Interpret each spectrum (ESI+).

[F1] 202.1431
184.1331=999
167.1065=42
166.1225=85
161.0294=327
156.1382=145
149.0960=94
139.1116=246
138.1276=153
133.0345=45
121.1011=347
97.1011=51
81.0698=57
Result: Likely formula C10H19NO3 ([M+H]+, ion C10H20NO3+). Likely class: Fatty Acyls. Eluted at 3.7 min.
Possible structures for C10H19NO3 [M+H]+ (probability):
10-amino-10-oxodecanoic acid, NC(=O)CCCCCCCCC(=O)O 0.44
something else 0.56

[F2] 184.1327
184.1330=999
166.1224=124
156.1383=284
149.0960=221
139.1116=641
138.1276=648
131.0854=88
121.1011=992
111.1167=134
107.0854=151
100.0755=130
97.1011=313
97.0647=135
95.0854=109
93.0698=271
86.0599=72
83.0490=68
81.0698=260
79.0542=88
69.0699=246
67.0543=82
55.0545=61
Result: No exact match. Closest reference: Sebacic acid, O=C(O)CCCCCCCCC(=O)O ([M+H-H2O]+ 185.1172), shifted by -0.9840 (+HN -O). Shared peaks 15, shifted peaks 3. That gives C10H18NO2+. The scaffold is a hypothesis. Co-elutes with F1, which gives this ion as a fragment: possibly formed in the source. Eluted at 3.7 min.

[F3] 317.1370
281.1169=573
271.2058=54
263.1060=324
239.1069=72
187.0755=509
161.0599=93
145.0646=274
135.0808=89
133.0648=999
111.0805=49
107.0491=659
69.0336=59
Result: Composition C18H21O5+; not identified further. Eluted at 3.8 min.

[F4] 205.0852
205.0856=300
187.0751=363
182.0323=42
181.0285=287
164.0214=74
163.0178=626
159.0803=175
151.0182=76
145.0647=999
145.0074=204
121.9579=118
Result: Composition C12H13O3+; not identified further. Eluted at 3.8 min.

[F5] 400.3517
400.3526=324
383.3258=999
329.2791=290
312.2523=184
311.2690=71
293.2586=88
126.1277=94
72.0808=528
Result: Likely formula C22H45N3O3 ([M+H]+, ion C22H46N3O3+). Eluted at 3.8 min.
Possible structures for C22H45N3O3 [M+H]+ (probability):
NCCCCNCCCCNC(=O)CCCCCCCCCCCCC(=O)O (in silico) 0.12
NCCCCNCCCNC(=O)CCCCCCCCCCCCCC(=O)O (in silico) 0.03
something else 0.85

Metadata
Organism: Loxodonta africana
MS platform: Q Exactive
Preparation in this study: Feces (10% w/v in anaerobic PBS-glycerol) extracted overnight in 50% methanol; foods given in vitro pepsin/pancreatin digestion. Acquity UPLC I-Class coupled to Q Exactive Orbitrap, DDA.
Material: feces
Extract: 50% methanol
Method: LC-MS/MS, Q Exactive, DDA
Data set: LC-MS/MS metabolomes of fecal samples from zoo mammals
